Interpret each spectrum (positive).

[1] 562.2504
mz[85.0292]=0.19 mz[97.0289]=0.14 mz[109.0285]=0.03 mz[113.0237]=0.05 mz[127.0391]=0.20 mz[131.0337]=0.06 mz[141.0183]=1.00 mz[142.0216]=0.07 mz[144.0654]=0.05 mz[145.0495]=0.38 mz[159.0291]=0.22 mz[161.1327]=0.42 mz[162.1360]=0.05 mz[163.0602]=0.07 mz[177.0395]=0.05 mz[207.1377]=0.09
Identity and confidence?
Likely formula C25H36O13 ([M+NH4]+, ion C25H40NO13+). Likely class: Organooxygen compounds. RT 4.3 min.
Peak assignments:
- 85.0292 = C4H5O2+
- 97.0289 = C5H5O2+
- 113.0237 = C5H5O3+
- 127.0391 = C6H7O3+
- 131.0337 = C5H7O4+
- 141.0183 = C6H5O4+
- 145.0495 = C6H9O4+
- 159.0291 = C6H7O5+
- 161.1327 = C12H17+
- 163.0602 = C6H11O5+
- 177.0395 = C6H9O6+
- 207.1377 = C13H19O2+

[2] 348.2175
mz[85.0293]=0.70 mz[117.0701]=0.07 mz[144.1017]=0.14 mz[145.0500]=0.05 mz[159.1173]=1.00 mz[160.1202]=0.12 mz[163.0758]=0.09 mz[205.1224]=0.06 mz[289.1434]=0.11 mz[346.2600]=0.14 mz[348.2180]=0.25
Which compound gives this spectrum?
The ion is C20H30NO4+. Likely class: Fatty Acyls. RT 4.4 min.
Peak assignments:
- 85.0293 = C4H5O2+
- 117.0701 = C9H9+
- 144.1017 = C7H14NO2+
- 145.0500 = C6H9O4+
- 159.1173 = C12H15+
- 163.0758 = C10H11O2+
- 205.1224 = C13H17O2+
- 289.1434 = C17H21O4+
- 348.2180 = precursor

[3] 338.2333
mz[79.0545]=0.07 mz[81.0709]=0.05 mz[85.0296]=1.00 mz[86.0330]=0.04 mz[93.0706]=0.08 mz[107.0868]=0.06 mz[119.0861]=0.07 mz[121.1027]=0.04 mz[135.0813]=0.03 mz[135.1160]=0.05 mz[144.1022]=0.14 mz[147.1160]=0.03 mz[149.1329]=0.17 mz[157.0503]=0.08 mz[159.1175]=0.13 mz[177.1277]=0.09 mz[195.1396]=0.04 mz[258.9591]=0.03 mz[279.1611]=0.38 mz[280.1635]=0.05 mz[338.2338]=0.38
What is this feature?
CAR 12:3, C19H31NO4, [M+H]+; acylcarnitine by its class-specific fragments. RT 4.5 min.
Peak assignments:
- 79.0545 = C6H7+
- 81.0709 = C6H9+
- 93.0706 = C7H9+
- 119.0861 = C9H11+
- 135.1160 = C10H15+
- 144.1022 = C7H14NO2+
- 149.1329 = C11H17+
- 157.0503 = C7H9O4+
- 159.1175 = C12H15+
- 177.1277 = C12H17O+
- 338.2338 = precursor

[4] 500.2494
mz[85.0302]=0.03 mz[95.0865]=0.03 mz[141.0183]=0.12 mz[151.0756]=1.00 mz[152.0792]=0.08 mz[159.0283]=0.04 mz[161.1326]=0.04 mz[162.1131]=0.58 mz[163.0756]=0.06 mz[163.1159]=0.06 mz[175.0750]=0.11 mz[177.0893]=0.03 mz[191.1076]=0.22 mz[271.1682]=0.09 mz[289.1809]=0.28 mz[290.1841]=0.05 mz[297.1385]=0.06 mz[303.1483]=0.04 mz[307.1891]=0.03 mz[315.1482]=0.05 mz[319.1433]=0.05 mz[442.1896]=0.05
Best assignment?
The ion is C24H38NO10+. RT 4.5 min.
Peak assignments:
- 141.0183 = C6H5O4+
- 151.0756 = C9H11O2+
- 162.1131 = C7H16NO3+
- 163.0756 = C10H11O2+
- 175.0750 = C11H11O2+
- 191.1076 = C12H15O2+
- 271.1682 = C18H23O2+
- 289.1809 = C18H25O3+

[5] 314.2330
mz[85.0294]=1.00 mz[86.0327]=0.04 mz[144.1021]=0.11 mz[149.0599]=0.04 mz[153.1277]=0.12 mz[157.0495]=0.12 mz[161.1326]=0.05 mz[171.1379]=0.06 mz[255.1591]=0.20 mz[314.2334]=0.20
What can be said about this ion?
Fragments are those of a acylcarnitine. Mass fits CAR 10:1, C17H31NO4, as [M+H]+. RT 4.6 min.
Peak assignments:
- 85.0294 = C4H5O2+
- 144.1021 = C7H14NO2+
- 153.1277 = C10H17O+
- 157.0495 = C7H9O4+
- 161.1326 = C12H17+
- 171.1379 = C10H19O2+
- 255.1591 = C14H23O4+
- 314.2334 = precursor

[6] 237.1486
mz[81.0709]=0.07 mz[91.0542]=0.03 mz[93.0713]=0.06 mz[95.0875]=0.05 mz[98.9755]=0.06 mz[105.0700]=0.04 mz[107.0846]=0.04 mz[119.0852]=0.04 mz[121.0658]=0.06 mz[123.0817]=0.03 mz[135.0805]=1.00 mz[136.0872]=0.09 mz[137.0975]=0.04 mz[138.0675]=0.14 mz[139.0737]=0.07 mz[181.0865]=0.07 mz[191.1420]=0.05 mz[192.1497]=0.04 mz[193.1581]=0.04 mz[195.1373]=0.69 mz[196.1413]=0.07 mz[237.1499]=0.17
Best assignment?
The ion is C14H21O3+. RT 4.6 min.
Peak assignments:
- 107.0846 = C8H11+
- 119.0852 = C9H11+
- 121.0658 = C8H9O+
- 135.0805 = C9H11O+
- 138.0675 = C8H10O2+•
- 181.0865 = C10H13O3+
- 193.1581 = C13H21O+
- 195.1373 = C12H19O2+
- 237.1499 = precursor

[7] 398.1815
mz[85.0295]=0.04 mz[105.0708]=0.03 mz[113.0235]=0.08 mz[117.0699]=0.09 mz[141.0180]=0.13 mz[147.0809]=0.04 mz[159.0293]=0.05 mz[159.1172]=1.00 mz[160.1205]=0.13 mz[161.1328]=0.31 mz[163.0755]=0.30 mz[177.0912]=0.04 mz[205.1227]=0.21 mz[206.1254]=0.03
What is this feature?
Likely formula C19H24O8 ([M+NH4]+, ion C19H28NO8+). Likely class: Organooxygen compounds. RT 4.6 min.
Peak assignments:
- 113.0235 = C5H5O3+
- 117.0699 = C9H9+
- 141.0180 = C6H5O4+
- 159.0293 = C6H7O5+
- 159.1172 = C12H15+
- 161.1328 = C12H17+
- 163.0755 = C10H11O2+
- 205.1227 = C13H17O2+

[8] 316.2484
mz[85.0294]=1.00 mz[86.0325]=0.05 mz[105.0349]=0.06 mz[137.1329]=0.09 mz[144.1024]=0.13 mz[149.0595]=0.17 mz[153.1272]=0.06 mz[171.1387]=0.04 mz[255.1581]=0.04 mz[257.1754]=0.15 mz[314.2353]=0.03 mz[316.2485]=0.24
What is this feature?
Level 3: CAR 10:0 | C17H33NO4 | [M+H]+. RT 4.6 min.
Peak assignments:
- 85.0294 = C4H5O2+
- 137.1329 = C10H17+
- 144.1024 = C7H14NO2+
- 149.0595 = C9H9O2+
- 153.1272 = C10H17O+
- 257.1754 = C14H25O4+
- 316.2485 = precursor

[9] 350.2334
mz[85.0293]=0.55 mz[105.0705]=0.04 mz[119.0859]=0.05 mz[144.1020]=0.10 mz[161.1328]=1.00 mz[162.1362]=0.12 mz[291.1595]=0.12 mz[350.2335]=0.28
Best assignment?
The ion is C20H32NO4+. RT 4.7 min.
Peak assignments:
- 85.0293 = C4H5O2+
- 105.0705 = C8H9+
- 119.0859 = C9H11+
- 144.1020 = C7H14NO2+
- 161.1328 = C12H17+
- 291.1595 = C17H23O4+
- 350.2335 = precursor

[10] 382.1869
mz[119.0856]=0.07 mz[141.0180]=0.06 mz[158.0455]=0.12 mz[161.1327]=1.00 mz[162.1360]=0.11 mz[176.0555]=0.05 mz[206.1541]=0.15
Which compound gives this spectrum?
Likely formula C19H27NO7 ([M+H]+, ion C19H28NO7+). RT 4.7 min.
Peak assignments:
- 119.0856 = C9H11+
- 141.0180 = C6H5O4+
- 158.0455 = C6H8NO4+
- 161.1327 = C12H17+
- 176.0555 = C6H10NO5+
- 206.1541 = C13H20NO+

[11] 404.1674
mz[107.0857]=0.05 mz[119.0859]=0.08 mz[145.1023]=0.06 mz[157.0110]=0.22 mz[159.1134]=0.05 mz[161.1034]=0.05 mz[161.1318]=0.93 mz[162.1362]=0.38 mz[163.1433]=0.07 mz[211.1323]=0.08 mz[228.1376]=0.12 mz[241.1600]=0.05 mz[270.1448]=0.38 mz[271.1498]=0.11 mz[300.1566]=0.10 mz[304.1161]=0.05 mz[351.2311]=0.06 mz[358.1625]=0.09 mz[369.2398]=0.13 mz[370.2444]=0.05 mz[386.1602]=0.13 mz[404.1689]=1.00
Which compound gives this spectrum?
Likely formula C19H27NO7 ([M+Na]+, ion C19H27NNaO7+). Another ion of the same compound would help confirm this. RT 4.7 min.
Peak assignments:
- 107.0857 = C8H11+
- 119.0859 = C9H11+
- 157.0110 = C4H6NaO5+
- 161.1318 = C12H17+
- 211.1323 = C12H19O3+
- 228.1376 = C15H18NO+
- 241.1600 = C17H21O+
- 300.1566 = C16H23NNaO3+
- 304.1161 = C14H19NNaO5+
- 358.1625 = C18H25NNaO5+
- 404.1689 = precursor

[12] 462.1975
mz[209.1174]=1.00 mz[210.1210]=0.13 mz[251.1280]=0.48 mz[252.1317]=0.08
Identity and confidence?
Likely formula C20H28O11 ([M+NH4]+, ion C20H32NO11+). RT 4.7 min.
Peak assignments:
- 209.1174 = C12H17O3+
- 251.1280 = C14H19O4+

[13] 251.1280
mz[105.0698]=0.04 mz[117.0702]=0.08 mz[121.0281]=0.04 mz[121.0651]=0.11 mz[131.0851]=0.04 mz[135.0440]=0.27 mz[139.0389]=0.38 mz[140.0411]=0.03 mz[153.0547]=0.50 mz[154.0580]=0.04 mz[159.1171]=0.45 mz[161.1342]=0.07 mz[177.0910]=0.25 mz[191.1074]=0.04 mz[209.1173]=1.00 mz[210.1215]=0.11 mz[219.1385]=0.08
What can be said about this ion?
The ion is C14H19O4+. Co-elutes with scan 12, which gives this ion as a fragment: possibly formed in the source. RT 4.7 min.
Peak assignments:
- 105.0698 = C8H9+
- 117.0702 = C9H9+
- 121.0651 = C8H9O+
- 135.0440 = C8H7O2+
- 139.0389 = C7H7O3+
- 153.0547 = C8H9O3+
- 159.1171 = C12H15+
- 177.0910 = C11H13O2+
- 191.1074 = C12H15O2+
- 209.1173 = C12H17O3+

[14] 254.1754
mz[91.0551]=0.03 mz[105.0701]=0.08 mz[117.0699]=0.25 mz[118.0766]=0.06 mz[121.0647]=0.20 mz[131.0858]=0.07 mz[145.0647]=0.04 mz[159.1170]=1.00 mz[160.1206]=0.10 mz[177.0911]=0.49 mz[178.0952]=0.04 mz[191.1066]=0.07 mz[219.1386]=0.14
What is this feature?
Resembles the [M+NH4]+ spectrum of 2-Hydroxyibuprofen (CC(C(=O)O)c1ccc(CC(C)(C)O)cc1, m/z 240.1594); the precursor differs by +CH2. Likely C14H20O3, observed as [M+NH4]+. Probably one more CH2 (methylated form or homolog); the site is not known. The formula is firmer than the structure. RT 4.7 min.
Peak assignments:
- 91.0551 = C7H7+
- 105.0701 = C8H9+
- 117.0699 = C9H9+
- 121.0647 = C8H9O+
- 131.0858 = C10H11+
- 159.1170 = C12H15+
- 177.0911 = C11H13O2+
- 219.1386 = C14H19O2+

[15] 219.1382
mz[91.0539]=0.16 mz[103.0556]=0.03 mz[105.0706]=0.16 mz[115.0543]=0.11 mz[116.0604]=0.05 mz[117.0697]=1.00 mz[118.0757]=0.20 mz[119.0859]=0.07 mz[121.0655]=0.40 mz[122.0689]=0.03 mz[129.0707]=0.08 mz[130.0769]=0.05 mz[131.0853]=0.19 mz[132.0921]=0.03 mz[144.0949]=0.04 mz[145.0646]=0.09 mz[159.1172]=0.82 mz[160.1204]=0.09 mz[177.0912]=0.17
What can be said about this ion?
The ion is C14H19O2+. RT 4.8 min.
Structure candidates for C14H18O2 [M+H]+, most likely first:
- methyl (2R)-2-[4-(2-methylprop-1-enyl)phenyl]propanoate, COC(=O)C(C)c1ccc(C=C(C)C)cc1 (0.17)
- not listed (0.83)
Peak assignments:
- 91.0539 = C7H7+
- 105.0706 = C8H9+
- 115.0543 = C9H7+
- 117.0697 = C9H9+
- 119.0859 = C9H11+
- 121.0655 = C8H9O+
- 129.0707 = C10H9+
- 131.0853 = C10H11+
- 145.0646 = C10H9O+
- 159.1172 = C12H15+
- 177.0912 = C11H13O2+

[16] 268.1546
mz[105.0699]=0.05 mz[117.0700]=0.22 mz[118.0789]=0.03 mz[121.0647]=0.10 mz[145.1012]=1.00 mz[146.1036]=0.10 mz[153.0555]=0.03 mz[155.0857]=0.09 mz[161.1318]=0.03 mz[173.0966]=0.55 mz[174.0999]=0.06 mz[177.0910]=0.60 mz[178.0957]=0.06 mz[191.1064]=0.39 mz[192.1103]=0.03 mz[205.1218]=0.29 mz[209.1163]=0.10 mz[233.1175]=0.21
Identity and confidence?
Likely formula C14H18O4 ([M+NH4]+, ion C14H22NO4+). RT 4.8 min.
Structure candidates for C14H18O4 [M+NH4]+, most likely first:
- COC(=O)C(C)c1ccc(CC(C)C(=O)O)cc1 (in silico) (0.20)
- not listed (0.80)
Peak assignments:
- 105.0699 = C8H9+
- 117.0700 = C9H9+
- 121.0647 = C8H9O+
- 145.1012 = C11H13+
- 155.0857 = C12H11+
- 173.0966 = C12H13O+
- 177.0910 = C11H13O2+
- 191.1064 = C12H15O2+
- 205.1218 = C13H17O2+
- 209.1163 = C12H17O3+
- 233.1175 = C14H17O3+

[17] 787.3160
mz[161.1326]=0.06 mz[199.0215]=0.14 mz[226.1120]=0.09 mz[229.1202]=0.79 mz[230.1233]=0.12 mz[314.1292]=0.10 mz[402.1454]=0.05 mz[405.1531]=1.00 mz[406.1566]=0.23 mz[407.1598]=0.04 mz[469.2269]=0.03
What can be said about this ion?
The ion is C38H52NaO16+. Likely class: Organooxygen compounds. RT 4.9 min.
Peak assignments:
- 161.1326 = C12H17+
- 199.0215 = C6H8NaO6+
- 229.1202 = C13H18NaO2+

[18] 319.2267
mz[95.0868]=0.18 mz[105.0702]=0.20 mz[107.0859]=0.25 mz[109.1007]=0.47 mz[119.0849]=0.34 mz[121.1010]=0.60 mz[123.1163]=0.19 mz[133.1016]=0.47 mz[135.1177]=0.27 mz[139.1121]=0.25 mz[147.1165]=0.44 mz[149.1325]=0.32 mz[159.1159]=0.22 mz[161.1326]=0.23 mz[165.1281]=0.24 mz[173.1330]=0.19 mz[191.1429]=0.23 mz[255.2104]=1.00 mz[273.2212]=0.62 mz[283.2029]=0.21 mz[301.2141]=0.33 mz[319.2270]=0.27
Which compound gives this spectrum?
The ion is C20H31O3+. Likely class: Prenol lipids. RT 5.0 min.
Peak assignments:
- 105.0702 = C8H9+
- 107.0859 = C8H11+
- 109.1007 = C8H13+
- 119.0849 = C9H11+
- 121.1010 = C9H13+
- 123.1163 = C9H15+
- 133.1016 = C10H13+
- 135.1177 = C10H15+
- 139.1121 = C9H15O+
- 147.1165 = C11H15+
- 149.1325 = C11H17+
- 161.1326 = C12H17+
- 165.1281 = C11H17O+
- 173.1330 = C13H17+
- 191.1429 = C13H19O+
- 255.2104 = C19H27+
- 273.2212 = C19H29O+
- 319.2270 = precursor

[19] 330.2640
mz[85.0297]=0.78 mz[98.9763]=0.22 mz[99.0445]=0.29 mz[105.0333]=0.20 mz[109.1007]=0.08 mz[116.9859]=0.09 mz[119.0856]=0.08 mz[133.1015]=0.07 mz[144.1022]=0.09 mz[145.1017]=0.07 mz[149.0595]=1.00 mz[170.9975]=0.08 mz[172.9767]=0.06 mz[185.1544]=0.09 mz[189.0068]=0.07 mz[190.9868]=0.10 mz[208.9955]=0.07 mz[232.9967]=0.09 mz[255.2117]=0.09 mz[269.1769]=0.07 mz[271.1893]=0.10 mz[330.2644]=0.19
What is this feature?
CAR 11:0, C18H35NO4, [M+H]+; acylcarnitine by its class-specific fragments. RT 5.0 min.
Peak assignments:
- 99.0445 = C5H7O2+
- 105.0333 = C7H5O+
- 109.1007 = C8H13+
- 119.0856 = C9H11+
- 133.1015 = C10H13+
- 144.1022 = C7H14NO2+
- 145.1017 = C11H13+
- 149.0595 = C9H9O2+
- 185.1544 = C11H21O2+
- 271.1893 = C15H27O4+
- 330.2644 = precursor

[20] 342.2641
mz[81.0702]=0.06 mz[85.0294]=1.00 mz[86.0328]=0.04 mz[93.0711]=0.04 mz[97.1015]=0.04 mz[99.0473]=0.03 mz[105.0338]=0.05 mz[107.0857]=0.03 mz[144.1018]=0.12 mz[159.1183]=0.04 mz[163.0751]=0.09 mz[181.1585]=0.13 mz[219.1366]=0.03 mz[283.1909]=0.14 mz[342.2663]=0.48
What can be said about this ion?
acylcarnitine; CAR 12:1; C19H35NO4; [M+H]+. RT 5.2 min.
Peak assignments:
- 81.0702 = C6H9+
- 85.0294 = C4H5O2+
- 105.0338 = C7H5O+
- 144.1018 = C7H14NO2+
- 163.0751 = C10H11O2+
- 181.1585 = C12H21O+
- 283.1909 = C16H27O4+
- 342.2663 = precursor

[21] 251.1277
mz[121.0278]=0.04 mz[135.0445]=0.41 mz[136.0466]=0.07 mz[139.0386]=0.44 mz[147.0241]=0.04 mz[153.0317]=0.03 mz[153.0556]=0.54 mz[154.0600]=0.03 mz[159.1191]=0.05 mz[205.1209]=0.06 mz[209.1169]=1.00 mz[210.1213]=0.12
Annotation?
Likely formula C14H18O4 ([M+H]+, ion C14H19O4+). RT 5.4 min.
Peak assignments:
- 135.0445 = C8H7O2+
- 139.0386 = C7H7O3+
- 153.0556 = C8H9O3+
- 209.1169 = C12H17O3+

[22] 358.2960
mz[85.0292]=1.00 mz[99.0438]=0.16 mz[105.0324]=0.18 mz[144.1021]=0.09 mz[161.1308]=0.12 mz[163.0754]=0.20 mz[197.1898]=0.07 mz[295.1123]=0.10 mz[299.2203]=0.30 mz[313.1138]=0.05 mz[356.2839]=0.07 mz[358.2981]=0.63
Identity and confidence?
CAR 13:0, C20H39NO4, [M+H]+; acylcarnitine by its class-specific fragments. RT 5.8 min.
Peak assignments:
- 85.0292 = C4H5O2+
- 99.0438 = C5H7O2+
- 144.1021 = C7H14NO2+
- 163.0754 = C10H11O2+
- 197.1898 = C13H25O+
- 299.2203 = C17H31O4+
- 358.2981 = precursor

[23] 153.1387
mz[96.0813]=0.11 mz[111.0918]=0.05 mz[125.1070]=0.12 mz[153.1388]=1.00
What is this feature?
The ion is C9H17N2+. Likely class: Azepanes. RT 10.6 min.
Peak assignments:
- 96.0813 = C6H10N+
- 111.0918 = C6H11N2+
- 125.1070 = C7H13N2+
- 153.1388 = precursor

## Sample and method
Organism or sample type: Homo sapiens
Mass spectrometer: impact
Study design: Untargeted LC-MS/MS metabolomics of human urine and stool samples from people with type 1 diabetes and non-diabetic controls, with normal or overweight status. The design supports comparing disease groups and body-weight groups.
Material: Urine
Method: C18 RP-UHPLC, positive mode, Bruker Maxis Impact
Clinical group: non-type 1 diabetes
Project: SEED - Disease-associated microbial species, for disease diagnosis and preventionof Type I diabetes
